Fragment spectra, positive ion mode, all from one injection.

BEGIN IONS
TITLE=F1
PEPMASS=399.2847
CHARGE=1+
95.0859 4 C7H11+
116.0344 22 C4H6NO3+
145.0608 100 C5H9N2O3+
381.2740 10 C21H37N2O4+
381.3159 4
399.2809 12
END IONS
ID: The ion is C21H39N2O5+. Likely class: Carboxylic acids and derivatives. (p = 0.92). RT 301 s.

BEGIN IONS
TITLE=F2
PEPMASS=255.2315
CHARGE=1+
55.0550 41 C4H7+
57.0343 17 C3H5O+
57.0706 89 C4H9+
67.0549 21 C5H7+
69.0706 100 C5H9+
71.0862 62 C5H11+
81.0704 74 C6H9+
83.0861 94 C6H11+
85.0654 12 C5H9O+
85.1017 29 C6H13+
93.0703 37 C7H9+
95.0860 79 C7H11+
97.0651 31 C6H9O+
97.1017 68 C7H13+
99.0808 13 C6H11O+
107.0856 35 C8H11+
109.1015 47 C8H13+
111.0808 30 C7H11O+
111.1172 21 C8H15+
113.0965 11 C7H13O+
121.1015 43 C9H13+
123.1171 23 C9H15+
125.0965 29 C8H13O+
135.1170 54 C10H15+
137.1326 12 C10H17+
139.1119 26 C9H15O+
149.1324 64
153.1275 25 C10H17O+
163.1479 43
167.1429 11 C11H19O+
177.1641 16 C13H21+
181.1589 11 C12H21O+
195.2104 12 C14H27+
219.2106 83 C16H27+
237.2206 48
244.1375 13
END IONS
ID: The ion is C16H31O2+. Likely class: Fatty Acyls. (p = 1.00). RT 314 s.

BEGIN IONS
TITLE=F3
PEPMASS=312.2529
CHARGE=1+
55.0187 9 C3H3O+
55.0550 9 C4H7+
57.0706 19 C4H9+
60.0452 14 C2H6NO+
67.0550 11 C5H7+
69.0706 37 C5H9+
71.0861 17 C5H11+
81.0704 20 C6H9+
83.0862 55 C6H11+
85.1017 14 C6H13+
86.0967 6 C5H12N+
93.0703 14 C7H9+
95.0860 20 C7H11+
97.0655 6 C6H9O+
97.1017 35 C7H13+
100.0399 11 C4H6NO2+
107.0858 9 C8H11+
109.1018 12 C8H13+
111.1173 13 C8H15+
112.0759 54 C6H10NO+
121.1014 24 C9H13+
125.1316 6
135.1171 19 C10H15+
137.1328 9 C10H17+
138.8686 6
141.0696 17 C11H9+
149.1326 10 C11H17+
169.0650 43
197.0598 12
199.0757 16
219.2110 15 C16H27+
227.0701 74
237.2212 100 C16H29O+
266.2474 21 C17H32NO+
284.2598 13 C17H34NO2+
312.2544 7 precursor
END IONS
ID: The ion is C18H34NO3+. (p = 1.00). RT 303 s.

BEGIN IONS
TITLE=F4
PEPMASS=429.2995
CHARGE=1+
55.0549 13 C4H7+
67.0549 24 C5H7+
69.0705 15 C5H9+
81.0705 88 C6H9+
83.0861 21 C6H11+
93.0704 25 C7H9+
95.0860 100 C7H11+
105.0703 17 C8H9+
107.0857 47 C8H11+
109.1015 62 C8H13+
119.0858 30 C9H11+
121.1014 55 C9H13+
123.1170 30 C9H15+
133.1011 37 C10H13+
135.1168 65 C10H15+
145.1011 19 C11H13+
147.1169 57 C11H15+
149.1326 50 C11H17+
155.0703 18 C8H11O3+
159.1168 27 C12H15+
161.1324 71 C12H17+
163.1481 28 C12H19+
173.1326 16 C13H17+
175.1482 47 C13H19+
187.1477 16 C14H19+
189.1640 48 C14H21+
201.1639 27 C15H21+
203.1797 39 C15H23+
215.1795 61 C16H23+
229.1952 24 C17H25+
243.2109 19 C18H27+
255.2106 15 C19H27+
257.2267 33 C19H29+
347.2221 19 C21H31O4+
385.3098 40 C26H41O2+
429.3019 97 precursor
END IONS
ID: The ion is C27H41O4+. Likely class: Steroids and steroid derivatives. (p = 0.98). RT 287 s.

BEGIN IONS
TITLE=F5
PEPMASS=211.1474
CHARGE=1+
55.0548 1 C4H7+
67.0550 2 C5H7+
69.0706 2 C5H9+
81.0339 3
81.0703 3 C6H9+
83.0495 2
91.0547 2 C7H7+
95.0857 2 C7H11+
97.0649 1
105.0700 2 C8H9+
119.0857 7 C9H11+
143.0859 3 C11H11+
152.0062 1
155.0855 10 C12H11+
157.1013 3 C12H13+
168.0796 2
169.1010 29 C13H13+
170.1087 2
177.0856 4
181.1009 2 C14H13+
183.1169 9 C14H15+
196.1248 19 C15H16+•
211.1480 100 precursor
END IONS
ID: The ion is C16H19+. (p = 1.00). RT 294 s.

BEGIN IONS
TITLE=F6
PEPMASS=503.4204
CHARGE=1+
59.0628 4
69.0711 4
81.0706 6 C6H9+
86.0970 20 C5H12N+
95.0860 7 C7H11+
99.8991 5
107.1152 5
128.1073 29 C7H14NO+
145.1336 100 C7H17N2O+
223.1161 5
241.0148 5
273.1370 6
350.7955 6
425.4055 6
485.4118 48 C31H53N2O2+
503.4178 40 precursor
END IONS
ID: Likely formula C31H54N2O3 ([M+H]+, ion C31H55N2O3+). Likely class: Steroids and steroid derivatives. (p = 0.93). RT 307 s.
Candidates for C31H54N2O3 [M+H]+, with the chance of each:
  CC(=O)NCCCCCNC(=O)CCC(C)C1CCC2C3CCC4CC(O)CCC4(C)C3CCC12C (in silico), p=0.20
  other, p=0.80

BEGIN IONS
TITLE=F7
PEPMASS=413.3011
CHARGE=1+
116.0345 18 C4H6NO3+
145.0608 100 C5H9N2O3+
395.2915 10 C22H39N2O4+
413.3047 11 precursor
END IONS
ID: The ion is C22H41N2O5+. This ion alone may not settle the call. (p = 0.95). RT 313 s.

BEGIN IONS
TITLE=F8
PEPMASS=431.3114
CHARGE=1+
60.0452 10 C2H6NO+
97.1018 5 C7H13+
106.0502 41 C3H8NO3+
116.0346 14 C4H6NO3+
145.0608 100 C5H9N2O3+
163.0713 7 C5H11N2O4+
187.0713 4 C7H11N2O4+
233.2265 5 C17H29+
280.2634 16 C18H34NO+
298.2739 21 C18H36NO2+
326.2686 22 C19H36NO3+
395.2913 12 C22H39N2O4+
413.3006 24 C22H41N2O5+
END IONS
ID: Likely formula C22H42N2O6 ([M+H]+, ion C22H43N2O6+). Likely class: Carboxylic acids and derivatives. (p = 0.99). RT 313 s.
Candidates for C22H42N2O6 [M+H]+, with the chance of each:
  N-3-hydroxy-13-methyl-hexadecanoyl glycyl-serine, CC(C)CCCCCCCCCCCC(O)CC(=O)NCC(=O)NC(CO)C(=O)O, p=0.30
  CCCCCCCCCCCCCCC(O)CC(=O)NCC(=O)NC(CO)C(=O)O (in silico), p=0.03
  CCCC(C)CCCCCCCCCC(O)CC(=O)NCC(=O)NC(CO)C(=O)O, p=0.03
  other, p=0.64

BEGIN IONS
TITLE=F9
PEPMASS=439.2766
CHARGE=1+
51.9275 2
95.0863 3 C7H11+
110.0224 3 C3H5NNaO2+
128.0320 20 C3H7NNaO3+
193.8506 2
334.2331 3
352.2462 23 C18H35NNaO4+
377.2741 3
421.2649 11
439.2783 100 precursor
END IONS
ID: Likely formula C21H40N2O6 ([M+Na]+, ion C21H40N2NaO6+). Likely class: Carboxylic acids and derivatives. This ion alone may not settle the call. (p = 0.93). RT 301 s.

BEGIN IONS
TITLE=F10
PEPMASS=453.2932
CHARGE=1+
110.0216 2 C3H5NNaO2+
128.0321 15 C3H7NNaO3+
140.0317 1 C4H7NNaO3+
185.1924 1
348.2506 2 C19H35NNaO3+
366.2610 19 C19H37NNaO4+
391.2932 2 C21H40N2NaO3+
408.3052 1
435.2823 7 C22H40N2NaO5+
453.2935 100 precursor
END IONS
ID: Likely formula C22H42N2O6 ([M+Na]+, ion C22H42N2NaO6+). Likely class: Carboxylic acids and derivatives. (p = 1.00). RT 314 s.
Candidates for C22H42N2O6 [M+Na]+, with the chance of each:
  N-3-hydroxy-13-methyl-hexadecanoyl glycyl-serine, CC(C)CCCCCCCCCCCC(O)CC(=O)NCC(=O)NC(CO)C(=O)O, p=0.44
  CCCCCCCCCCCCCCC(O)CC(=O)NCC(=O)NC(CO)C(=O)O (in silico), p=0.05
  other, p=0.51

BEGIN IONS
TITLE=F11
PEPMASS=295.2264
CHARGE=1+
55.0550 23 C4H7+
67.0549 44 C5H7+
69.0706 30 C5H9+
71.0864 19 C5H11+
79.0549 35 C6H7+
81.0704 59 C6H9+
83.0498 11 C5H7O+
83.0861 29 C6H11+
85.1020 14 C6H13+
91.0550 19 C7H7+
93.0704 53 C7H9+
95.0500 19 C6H7O+
95.0860 46 C7H11+
97.0655 12 C6H9O+
97.1016 24 C7H13+
99.0812 18 C6H11O+
105.0701 27 C8H9+
107.0858 35 C8H11+
109.1014 32 C8H13+
111.0811 18
119.0853 25 C9H11+
121.1011 30 C9H13+
123.0812 13 C8H11O+
123.1174 14 C9H15+
125.0962 21 C8H13O+
133.1010 32 C10H13+
135.1169 25 C10H15+
139.1124 18
147.1167 24 C11H15+
149.1329 13 C11H17+
151.1120 17 C10H15O+
161.1333 14 C12H17+
165.1279 19 C11H17O+
259.2065 13
277.2161 100 C18H29O2+
295.2247 89 precursor
END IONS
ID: Lipid FA 18:3;O (C18H30O3, [M+H]+), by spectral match. (fatty acid). RT 289 s.

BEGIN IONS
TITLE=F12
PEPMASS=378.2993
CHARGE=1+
55.0550 2 C4H7+
56.0503 3 C3H6N+
60.0451 9 C2H6NO+
67.0549 6 C5H7+
69.0707 3 C5H9+
79.0547 3 C6H7+
81.0704 9 C6H9+
83.0497 43 C5H7O+
83.0863 2 C6H11+
85.0655 3 C5H9O+
87.0447 2 C4H7O2+
93.0707 3 C7H9+
95.0859 10 C7H11+
100.0761 2 C5H10NO+
102.0553 12 C4H8NO2+
107.0863 4 C8H11+
109.1016 2 C8H13+
121.1013 5 C9H13+
133.1019 2 C10H13+
135.1169 5 C10H15+
149.1327 2 C11H17+
236.2368 9 C16H30N+
260.2392 4
276.2682 36 C19H34N+
278.2483 11 C18H32NO+
318.2795 5 C21H36NO+
320.2585 11 C20H34NO2+
336.2896 10 C21H38NO2+
360.2917 2 C23H38NO2+
378.3028 100 precursor
END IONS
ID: The ion is C23H40NO3+. (p = 0.98). RT 294 s.

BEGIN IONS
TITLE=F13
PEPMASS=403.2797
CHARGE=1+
60.0451 10 C2H6NO+
69.0706 6 C5H9+
83.0859 8 C6H11+
106.0501 36 C3H8NO3+
107.0860 5 C8H11+
116.0344 14 C4H6NO3+
121.1012 6 C9H13+
145.0608 100 C5H9N2O3+
149.1329 5 C11H17+
163.0716 6 C5H11N2O4+
223.2056 19 C15H27O+
252.2328 10 C16H30NO+
270.2422 11 C16H32NO2+
298.2370 19 C17H32NO3+
367.2596 13 C20H35N2O4+
367.2995 5
385.2707 20 C20H37N2O5+
END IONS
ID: Likely formula C20H38N2O6 ([M+H]+, ion C20H39N2O6+). Likely class: Carboxylic acids and derivatives. (p = 0.98). RT 289 s.
Candidates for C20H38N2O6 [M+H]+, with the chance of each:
  CC(C)CCCCCCCCCC(O)CC(=O)NCC(=O)NC(CO)C(=O)O (in silico), p=0.12
  CCCCCCCCCCCCC(O)CC(=O)NCC(=O)NC(CO)C(=O)O (in silico), p=0.06
  other, p=0.82

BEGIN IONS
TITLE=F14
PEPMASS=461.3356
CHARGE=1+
55.0548 2 C4H7+
67.0549 6 C5H7+
69.0705 6 C5H9+
79.0549 3 C6H7+
81.0454 4 C4H5N2+
81.0704 8 C6H9+
85.0290 4 C4H5O2+
93.0703 6 C7H9+
95.0860 11 C7H11+
105.0709 3 C8H9+
107.0856 4 C8H11+
111.0452 3 C6H7O2+
119.0854 3 C9H11+
121.1013 3 C9H13+
123.0555 34 C6H7N2O+
133.1009 3 C10H13+
141.0661 11 C6H9N2O2+
159.1157 3
161.1325 4 C12H17+
401.3158 6 C25H41N2O2+
425.3066 3
443.3259 23 C27H43N2O3+
461.3367 100 precursor
END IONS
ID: The ion is C27H45N2O4+. (p = 0.98). RT 310 s.

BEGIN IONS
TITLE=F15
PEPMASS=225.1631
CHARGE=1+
73.9908 2
81.0704 3 C6H9+
95.0860 4 C7H11+
105.0706 3 C8H9+
125.0710 3
133.1009 8 C10H13+
155.0855 5 C12H11+
157.1012 5 C12H13+
169.1009 12 C13H13+
183.1169 30 C14H15+
195.1163 3 C15H15+
196.1241 2
197.0956 5
197.1324 7 C15H17+
210.1406 20 C16H18+•
218.7985 3
225.1637 100 precursor
END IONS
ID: The ion is C17H21+. (p = 1.00). RT 295 s.

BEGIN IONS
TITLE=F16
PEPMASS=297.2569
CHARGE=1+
57.0706 6 C4H9+
67.0549 9 C5H7+
69.0706 9 C5H9+
71.0861 5 C5H11+
79.0548 4 C6H7+
81.0705 22 C6H9+
83.0860 7 C6H11+
93.0702 13 C7H9+
95.0859 24 C7H11+
97.1015 5 C7H13+
105.0700 5 C8H9+
107.0858 9 C8H11+
109.1016 15 C8H13+
113.0963 6
121.1014 17 C9H13+
123.1171 7 C9H15+
131.0857 4 C10H11+
133.1013 7 C10H13+
135.1168 16 C10H15+
141.1271 5
145.1014 6 C11H13+
147.1166 5 C11H15+
149.1324 9 C11H17+
159.1173 5 C12H15+
161.1326 6 C12H17+
173.1327 7 C13H17+
175.1482 4 C13H19+
187.1489 8 C14H19+
189.1644 5 C14H21+
201.1637 7 C15H21+
227.1792 6 C17H23+
241.1954 10 C18H25+
261.2210 8
279.2319 21
283.0297 6
297.2572 100 precursor
END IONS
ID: The ion is C22H33+. (p = 0.92). RT 298 s.

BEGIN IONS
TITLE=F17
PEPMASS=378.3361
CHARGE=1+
60.0452 100 C2H6NO+
81.0703 4 C6H9+
102.0553 17 C4H8NO2+
124.0214 5
378.3378 27 precursor
END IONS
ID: The ion is C24H44NO2+. (p = 0.98). RT 312 s.

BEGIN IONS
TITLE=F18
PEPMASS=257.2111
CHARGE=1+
55.0550 8 C4H7+
57.0343 30 C3H5O+
57.0706 62 C4H9+
58.8882 4
60.9514 4
67.0551 13 C5H7+
69.0706 8 C5H9+
71.0862 53 C5H11+
81.0704 23 C6H9+
83.0862 16 C6H11+
85.1018 25 C6H13+
89.0600 10
95.0859 51 C7H11+
95.9888 4
97.1017 7 C7H13+
103.0760 9 C5H11O2+
109.1014 33 C8H13+
123.1167 9 C9H15+
140.0681 56
145.1017 5
161.1324 9 C12H17+
175.1467 6
183.1744 15 C12H23O+
201.1848 16 C12H25O2+
257.2092 100 precursor
END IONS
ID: [M+H-H2O]+ of MG 12:0, C15H30O4; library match, given at the level the spectrum supports. Class: monoacylglycerol. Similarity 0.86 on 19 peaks. RT 308 s.

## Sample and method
Sample origin: Homo sapiens
MS platform: Q Exactive
This injection: material: feces; method: C18 reverse phase, ESI positive, Q Exactive; extract: methanol-water (1:1); clinical group: rheumatoid arthritis; time: visit T2; treatment: anti-inflammatory diet
Dataset: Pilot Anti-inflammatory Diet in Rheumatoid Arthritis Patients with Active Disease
